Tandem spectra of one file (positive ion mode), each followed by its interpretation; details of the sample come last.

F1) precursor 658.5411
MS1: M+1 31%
55.0544 7 C4H7+
57.0337 7 C3H5O+
57.0700 24 C4H9+
67.0542 23 C5H7+
69.0697 13 C5H9+
71.0855 15 C5H11+
79.0541 17 C6H7+
81.0697 25 C6H9+
83.0853 14 C6H11+
85.1010 11 C6H13+
91.0541 15 C7H7+
93.0697 14 C7H9+
95.0853 26 C7H11+
97.1010 8 C7H13+
105.0695 11 C8H9+
107.0851 9 C8H11+
109.1009 15 C8H13+
117.0695 8 C9H9+
119.0851 11 C9H11+
121.1011 10
131.0852 14 C10H11+
133.1004 10 C10H13+
145.1010 8 C11H13+
171.1169 7 C13H15+
173.1322 7 C13H17+
212.9153 7
267.2103 9 C20H27+
293.2256 12 C22H29+
311.2319 15
313.2733 100 C19H37O3+
337.2728 24 C21H37O3+
339.2890 55 C21H39O3+
359.2571 8 C23H35O3+
385.2744 10 C25H37O3+
623.5034 35 C41H67O4+ loss of H2O + NH3
641.5143 14 C41H69O5+ loss of NH3
Identity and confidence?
Lipid: DG 38:6 (C41H68O5, [M+NH4]+). Sum composition; the individual chains are not resolved. Observed at 8.7 min. Collision energy 32.

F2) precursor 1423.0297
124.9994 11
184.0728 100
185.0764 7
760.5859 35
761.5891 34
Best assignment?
Not annotated. Observed at 8.7 min. Collision energy 32.

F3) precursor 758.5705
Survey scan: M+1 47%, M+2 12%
60.0808 4
86.0962 18 C5H12N+
124.9995 12 C2H6O4P+
184.0728 100 C5H15NO4P+
758.5699 27 C42H81NO8P+ (precursor)
What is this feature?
phosphatidylcholine; PC 34:2; C42H80NO8P; [M+H]+. Observed at 8.6 min. Collision energy 32.

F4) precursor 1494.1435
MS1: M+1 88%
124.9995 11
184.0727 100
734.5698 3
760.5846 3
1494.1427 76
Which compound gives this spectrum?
No annotation. Observed at 8.7 min. Collision energy 32.

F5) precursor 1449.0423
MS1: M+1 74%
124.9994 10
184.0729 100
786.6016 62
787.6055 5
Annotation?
Unassigned. Observed at 8.7 min. Collision energy 32.

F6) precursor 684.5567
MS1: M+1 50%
55.0544 16 C4H7+
57.0336 7 C3H5O+
67.0541 50 C5H7+
69.0698 20 C5H9+
79.0541 22 C6H7+
81.0698 54 C6H9+
83.0854 12 C6H11+
91.0541 22 C7H7+
93.0698 27 C7H9+
95.0854 42 C7H11+
105.0697 18 C8H9+
107.0854 17 C8H11+
109.1010 20 C8H13+
117.0697 9 C9H9+
119.0852 16 C9H11+
121.1010 15
123.1165 9
131.0852 17 C10H11+
133.1008 15 C10H13+
135.1165 12 C10H15+
145.1009 12 C11H13+
147.1167 10 C11H15+
149.1321 7 C11H17+
159.1164 11 C12H15+
161.1322 9 C12H17+
163.1479 6 C12H19+
173.1324 9 C13H17+
175.1480 9 C13H19+
201.1631 9 C15H21+
215.1793 9 C16H23+
295.2415 9 C22H31+
313.2523 22 C22H33O+
337.2733 100 C21H37O3+
387.2887 55 C25H39O3+
649.5201 18 C43H69O4+ loss of H2O + NH3
667.5298 29 C43H71O5+ loss of NH3
What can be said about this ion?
Fragments are those of a diacylglycerol. Mass fits DG 18:2_22:5, C43H70O5, as [M+NH4]+. Chain lengths come from the fragments; sn-positions and double-bond positions are open. Observed at 8.6 min. Collision energy 32.

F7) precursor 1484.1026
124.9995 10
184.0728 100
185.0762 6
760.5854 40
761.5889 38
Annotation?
Not annotated. Observed at 8.7 min. Collision energy 32.

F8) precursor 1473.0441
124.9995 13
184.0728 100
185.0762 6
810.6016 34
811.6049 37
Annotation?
Unknown. Observed at 8.7 min. Collision energy 32.

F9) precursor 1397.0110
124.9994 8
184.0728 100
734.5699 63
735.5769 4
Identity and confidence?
No confident match or formula. Observed at 8.7 min. Collision energy 32.

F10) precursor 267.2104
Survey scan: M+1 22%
55.0543 2 C4H7+
69.0697 4 C5H9+ loss of C15H18
81.0698 3 C6H9+ loss of C14H18
83.0853 2 C6H11+ loss of C14H16
93.0697 7 C7H9+ loss of C13H18
95.0854 3 C7H11+ loss of C13H16
105.0698 3 C8H9+ loss of C12H18
107.0853 3 C8H11+ loss of C12H16
109.1010 2 C8H13+ loss of C12H14
119.0852 5 C9H11+ loss of C11H16
121.1009 2
123.0801 2
123.1165 2
133.1010 3 C10H13+ loss of C10H14
143.0853 2 C11H11+ loss of C9H16
145.1010 5 C11H13+ loss of C9H14
147.1161 2 C11H15+ loss of C9H12
155.0849 3 C12H11+ loss of C8H16
157.1005 3 C12H13+ loss of C8H14
159.1172 3 C12H15+ loss of C8H12
161.1321 2 C12H17+ loss of C8H10
169.1008 5 C13H13+ loss of C7H14
171.1164 4 C13H15+ loss of C7H12
173.1323 4 C13H17+ loss of C7H10
175.1479 3 C13H19+ loss of C7H8
182.1083 2 C14H14+•
183.1161 6 C14H15+ loss of C6H12
185.1318 4 C14H17+ loss of C6H10
187.1481 2 C14H19+ loss of C6H8
196.1241 2 C15H16+•
197.1320 13 C15H17+ loss of C5H10
198.1396 2 C15H18+•
211.1476 11 C16H19+ loss of C4H8
225.1632 2 C17H21+ loss of C3H6
237.1626 2 C18H21+ loss of C2H6
267.2103 100 C20H27+ (precursor)
Annotation?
Ion formula C20H27+; adduct and structure open. Observed at 8.6 min. Collision energy 32.

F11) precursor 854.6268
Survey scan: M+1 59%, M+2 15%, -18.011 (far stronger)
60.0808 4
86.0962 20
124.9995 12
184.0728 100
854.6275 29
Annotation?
No confident match or formula. Observed at 8.6 min. Collision energy 32.

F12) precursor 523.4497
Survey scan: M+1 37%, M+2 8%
55.0543 3
69.0697 6 C5H9+
95.0853 3
105.0697 4 C8H9+
107.0851 3
119.0852 5 C9H11+
123.1165 3
145.1008 6 C11H13+
155.0853 3
157.1007 6 C12H13+
159.1164 3
169.1008 7 C13H13+
171.1163 5 C13H15+
173.1320 4
182.1086 3
183.1163 8 C14H15+
185.1318 9 C14H17+
196.1242 3
197.1319 15 C15H17+
211.1475 17 C16H19+
225.1632 4 C17H21+
267.2101 100 C20H27+
268.2132 4
523.4496 24 C36H59O2+ (precursor)
What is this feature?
Ion formula C36H59O2+; adduct and structure open. Observed at 8.6 min. Collision energy 32.
Chance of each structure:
0.07 CCCCCCCCCCCCCCCC(=O)OCC=C(C)C=CC=C(C)C#CC1=C(C)CCCC1(C)C as [M+H]+ (in silico)
0.03 CCCCCCCCCCCCCCCC(=O)OCC=C(C)C(O)C#CC(C)=CCC1=C(C)CCCC1(C)C as [M+H-H2O]+
0.90 none of these

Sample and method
Species: Mus musculus
Acquired on: Thermo Q Exactive HF hybrid Orbitrap
Medium: standard chow diet
Material: liver
Dataset: Untargeted lipidomics of WT and Cyp2c44(-/-) mice liver.
